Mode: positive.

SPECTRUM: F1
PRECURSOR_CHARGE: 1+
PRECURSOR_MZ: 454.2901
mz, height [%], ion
95.0843, 4, 
98.9828, 4, 
155.0095, 4, C3H8O5P+
216.0628, 3, 
282.2789, 16, C18H36NO+ loss of C3H9O6P
313.2738, 100, C19H37O3+ loss of C2H8NO4P
314.2770, 16, 
Interpretation: Lipid: LPE 16:0 (C21H44NO7P, [M+H]+). Branching and the place of the chain on the backbone are not determined. Retention time: 10.6 min.

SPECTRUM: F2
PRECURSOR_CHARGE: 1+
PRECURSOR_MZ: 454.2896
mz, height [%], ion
155.0107, 5, 
216.0619, 5, 
282.2793, 14, C18H36NO+ loss of C3H9O6P
313.2733, 100, C19H37O3+ loss of C2H8NO4P
314.2773, 18, 
Interpretation: LPE 16:0, C21H44NO7P, [M+H]+; lysophosphatidylethanolamine by its class-specific fragments. Retention time: 10.6 min.

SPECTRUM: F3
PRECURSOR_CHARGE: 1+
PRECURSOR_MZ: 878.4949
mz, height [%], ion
120.0800, 49, C8H10N+
169.1337, 100, C9H17N2O+
197.1286, 61, C10H17N2O2+
218.1177, 36, C13H16NO2+
296.1968, 39, 
301.1543, 78, 
319.1650, 64, 
413.2752, 87, 
448.2229, 38, 
466.2336, 49, 
Interpretation: Likely formula C46H67N7O10 ([M+H]+, ion C46H68N7O10+). Estimated probability 0.90. Retention time: 8.4 min.

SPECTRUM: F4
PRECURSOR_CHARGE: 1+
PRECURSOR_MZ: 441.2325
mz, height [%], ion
102.0541, 4, C4H8NO2+
116.0694, 24, C5H10NO2+
169.1333, 14, C9H17N2O+
197.1286, 7, C10H17N2O2+
200.1394, 12, C9H18N3O2+
201.1234, 6, C9H17N2O3+
213.1231, 100, C10H17N2O3+
214.1268, 10, 
227.1026, 8, 
326.1711, 7, C15H24N3O5+ loss of C5H9NO2
Interpretation: Likely formula C20H32N4O7 ([M+H]+, ion C20H33N4O7+). Estimated probability 0.99. Retention time: 3.4 min.

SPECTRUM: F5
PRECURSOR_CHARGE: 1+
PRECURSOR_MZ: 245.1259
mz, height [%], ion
98.0951, 85, C6H12N+ loss of C8H5NO2
103.0529, 73, C8H7+ loss of C6H10N2O2
105.0683, 100, C8H9+ loss of C6H8N2O2
118.0645, 75, C8H8N+ loss of C6H9NO2
120.0541, 52, 
120.0804, 53, C8H10N+ loss of C6H7NO2
130.0858, 63, C6H12NO2+ loss of C8H5N
144.0800, 46, C10H10N+ loss of C4H7NO2
146.0606, 65, C9H8NO+ loss of C5H9NO
159.0903, 51, C10H11N2+ loss of C4H6O2
Interpretation: Ion formula probably C14H17N2O2+. Estimated probability 0.69. Retention time: 4.4 min.

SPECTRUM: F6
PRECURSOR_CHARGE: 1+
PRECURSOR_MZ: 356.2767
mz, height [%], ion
95.0840, 59, C7H11+
97.1001, 7, C7H13+
109.1007, 21, C8H13+
116.0685, 5, C5H10NO2+
123.1159, 17, C9H15+
132.1008, 100, C6H14NO2+
133.1034, 9, 
189.1640, 11, C14H21+ loss of C6H17NO4
205.1022, 5, 
220.0855, 5, 
Interpretation: Likely formula C20H37NO4 ([M+H]+, ion C20H38NO4+). Class: Carboxylic acids and derivatives. Estimated probability 0.93. Retention time: 10.6 min.

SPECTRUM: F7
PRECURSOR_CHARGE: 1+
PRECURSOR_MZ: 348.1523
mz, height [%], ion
114.0899, 54, C6H12NO+
116.0693, 51, C5H10NO2+
130.0650, 13, C9H8N+
142.0853, 35, C7H12NO2+
146.0592, 37, C9H8NO+
159.0922, 27, C10H11N2+ loss of C7H11NO5
188.0701, 100, C11H10NO2+ loss of C6H12N2O3
189.0734, 14, 
213.1594, 15, 
326.2439, 16, 
Interpretation: Likely formula C17H21N3O5 ([M+H]+, ion C17H22N3O5+). Estimated probability 0.91. Retention time: 4.8 min.

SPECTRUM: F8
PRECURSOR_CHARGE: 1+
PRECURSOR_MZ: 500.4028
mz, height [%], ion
129.1017, 20, 
130.0855, 46, C6H12NO2+
147.1122, 100, C6H15N2O2+
148.1161, 7, 
260.1959, 6, C12H26N3O3+
326.3051, 31, C20H40NO2+ loss of C7H14N2O3
327.3083, 5, 
354.3005, 5, C21H40NO3+ loss of C6H14N2O2
500.4048, 87, C27H54N3O5+ precursor
Interpretation: Likely formula C27H53N3O5 ([M+H]+, ion C27H54N3O5+). Estimated probability 0.99. Retention time: 9.2 min.

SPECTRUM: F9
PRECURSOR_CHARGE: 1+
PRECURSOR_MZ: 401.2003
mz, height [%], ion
116.0700, 100, C5H10NO2+
159.0766, 59, C6H11N2O3+
175.0336, 6, C5H7N2O5+
187.0712, 58, C7H11N2O4+
187.1077, 29, C8H15N2O3+
215.1029, 12, 
215.1400, 13, 
241.1189, 9, 
258.1452, 6, 
286.1392, 10, C12H20N3O5+ loss of C5H9NO2
Interpretation: Likely formula C17H28N4O7 ([M+H]+, ion C17H29N4O7+). Class: Carboxylic acids and derivatives. Estimated probability 0.93. Retention time: 1.8 min.

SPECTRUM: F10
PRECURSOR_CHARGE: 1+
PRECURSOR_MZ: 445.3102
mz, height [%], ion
99.0903, 50, C5H11N2+
100.0745, 20, C5H10NO+
116.0698, 26, C5H10NO2+
128.1060, 19, C7H14NO+
187.1075, 30, C8H15N2O3+
215.1026, 17, 
409.2917, 45, C20H37N6O3+ loss of 2 H2O
427.3024, 100, C20H39N6O4+ loss of H2O
428.3052, 20, 
445.3126, 21, C20H41N6O5+ precursor
Interpretation: Ion formula C20H41N6O5+; adduct and structure open. This ion alone may not settle the call. Estimated probability 0.96. Retention time: 4.7 min.

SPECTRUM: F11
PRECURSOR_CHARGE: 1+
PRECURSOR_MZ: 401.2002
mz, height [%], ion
116.0697, 100, C5H10NO2+
117.0728, 7, 
142.0499, 6, C6H8NO3+
159.0764, 76, C6H11N2O3+
160.0803, 6, 
187.0714, 65, C7H11N2O4+
187.1060, 6, C8H15N2O3+
215.1393, 14, 
241.1185, 10, 
286.1391, 9, C12H20N3O5+ loss of C5H9NO2
Interpretation: Likely formula C17H28N4O7 ([M+H]+, ion C17H29N4O7+). Class: Carboxylic acids and derivatives. Estimated probability 0.94. Retention time: 1.8 min.

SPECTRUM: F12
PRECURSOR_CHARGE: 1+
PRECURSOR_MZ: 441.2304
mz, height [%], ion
102.0539, 5, C4H8NO2+
116.0696, 30, C5H10NO2+
169.1336, 22, C9H17N2O+
197.1284, 10, C10H17N2O2+
200.1395, 13, 
201.1241, 6, 
213.1231, 100, C10H17N2O3+
214.1269, 14, 
227.1027, 15, 
326.1706, 9, C15H24N3O5+ loss of C5H9NO2
Interpretation: Likely formula C20H32N4O7 ([M+H]+, ion C20H33N4O7+). Estimated probability 0.99. Retention time: 3.5 min.

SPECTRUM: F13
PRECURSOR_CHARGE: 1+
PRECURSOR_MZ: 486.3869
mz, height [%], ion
129.1013, 23, 
130.0856, 52, C6H12NO2+
147.1123, 100, C6H15N2O2+
148.1156, 5, 
260.1966, 8, 
294.2794, 3, 
312.2897, 35, C19H38NO2+ loss of C7H14N2O3
313.2934, 5, 
340.2843, 6, C20H38NO3+ loss of C6H14N2O2
486.3897, 95, C26H52N3O5+ precursor
Interpretation: Likely formula C26H51N3O5 ([M+H]+, ion C26H52N3O5+). Estimated probability 1.00. Retention time: 8.8 min.
Possible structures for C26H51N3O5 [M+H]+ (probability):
CCCCCCCCCCCC(O)CC(=O)NC(C(=O)NC(CCCCN)C(=O)O)C(C)CC (in silico): 9%
CCCCCCCCCCCC(O)CC(=O)NC(CC(C)C)C(=O)NC(CCCCN)C(=O)O (in silico): 4%
other: 87%

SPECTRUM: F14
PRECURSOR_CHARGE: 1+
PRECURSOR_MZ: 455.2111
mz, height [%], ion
102.0538, 90, C4H8NO2+
118.0854, 28, C5H12NO2+
181.0970, 100, C9H13N2O2+
183.1127, 61, C9H15N2O2+
209.0921, 66, C10H13N2O3+
210.0951, 9, 
229.1181, 84, C10H17N2O4+
230.1206, 9, 
247.1283, 10, C10H19N2O5+
338.1345, 17, C15H20N3O6+ loss of C5H11NO2
Interpretation: Ion formula C20H31N4O8+; adduct and structure open. Estimated probability 0.93. Retention time: 4.1 min.

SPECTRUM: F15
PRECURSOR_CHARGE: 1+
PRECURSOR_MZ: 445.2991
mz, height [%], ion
101.0697, 9, C4H9N2O+
128.1062, 7, C7H14NO+
129.1019, 3, 
173.1283, 100, C8H17N2O2+
174.1315, 8, 
201.1232, 42, C9H17N2O3+
202.1264, 4, 
245.1857, 45, C12H25N2O3+
246.1890, 6, 
314.2074, 6, 
Interpretation: Likely formula C21H40N4O6 ([M+H]+, ion C21H41N4O6+). Estimated probability 0.99. Retention time: 5.8 min.

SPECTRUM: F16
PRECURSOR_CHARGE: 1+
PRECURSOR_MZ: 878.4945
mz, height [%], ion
120.0799, 50, C8H10N+
169.1333, 100, C9H17N2O+
197.1284, 62, C10H17N2O2+
218.1175, 43, C13H16NO2+
296.1967, 35, 
301.1547, 64, 
319.1651, 61, 
413.2761, 80, 
448.2228, 37, 
466.2333, 42, 
Interpretation: Likely formula C46H67N7O10 ([M+H]+, ion C46H68N7O10+). Estimated probability 0.90. Retention time: 8.5 min.

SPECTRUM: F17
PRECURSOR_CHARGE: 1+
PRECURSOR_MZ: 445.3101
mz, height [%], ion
99.0905, 48, C5H11N2+
100.0745, 17, C5H10NO+
128.1062, 19, C7H14NO+
141.1126, 11, C6H13N4+
142.0968, 13, C6H12N3O+
367.2704, 16, C19H35N4O3+ loss of CH6N2O2
409.2917, 46, C20H37N6O3+ loss of 2 H2O
427.3025, 100, C20H39N6O4+ loss of H2O
428.3053, 19, 
445.3125, 17, C20H41N6O5+ precursor
Interpretation: Ion formula C20H41N6O5+; adduct and structure open. This ion alone may not settle the call. Estimated probability 0.95. Retention time: 4.8 min.

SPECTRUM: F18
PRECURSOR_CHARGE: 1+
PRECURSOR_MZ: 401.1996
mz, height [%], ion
110.0699, 7, C5H8N3+
116.0697, 100, C5H10NO2+
117.0714, 8, 
129.1020, 9, 
145.0601, 18, C5H9N2O3+
158.1170, 8, C8H16NO2+
173.0560, 18, C6H9N2O4+
241.1284, 6, 
258.1460, 11, 
286.1406, 6, 
Interpretation: Likely formula C17H28N4O7 ([M+H]+, ion C17H29N4O7+). Estimated probability 0.92. Retention time: 3.9 min.

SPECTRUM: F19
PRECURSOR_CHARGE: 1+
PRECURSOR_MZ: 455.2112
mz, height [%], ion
102.0538, 100, C4H8NO2+
116.0694, 16, C5H10NO2+
118.0855, 34, C5H12NO2+
129.1017, 14, 
181.0972, 99, C9H13N2O2+
183.1127, 63, C9H15N2O2+
209.0919, 67, C10H13N2O3+
229.1179, 75, C10H17N2O4+
247.1292, 11, 
338.1342, 25, C15H20N3O6+ loss of C5H11NO2
Interpretation: Ion formula C20H31N4O8+; adduct and structure open. Estimated probability 0.93. Retention time: 4.0 min.

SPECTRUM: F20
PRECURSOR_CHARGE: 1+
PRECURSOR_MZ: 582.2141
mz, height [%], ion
167.0819, 85, 
195.0766, 72, 
210.1237, 17, 
227.1028, 19, 
308.1361, 26, 
324.1193, 26, 
344.1816, 36, 
441.1981, 17, 
484.2407, 100, C21H34N5O8+ loss of H3PO4
485.2435, 28, 
Interpretation: Likely formula C21H36N5O12P ([M+H]+, ion C21H37N5O12P+). Estimated probability 0.90. Retention time: 1.9 min.

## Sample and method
Source: Photorhabdus or Xenorhabdus
Mass spectrometer: impact
Preparation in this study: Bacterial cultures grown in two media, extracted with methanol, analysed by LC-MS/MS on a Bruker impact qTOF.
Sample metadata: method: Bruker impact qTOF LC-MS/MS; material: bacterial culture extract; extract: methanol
Study: PhotoXeno Thai screen
Keywords: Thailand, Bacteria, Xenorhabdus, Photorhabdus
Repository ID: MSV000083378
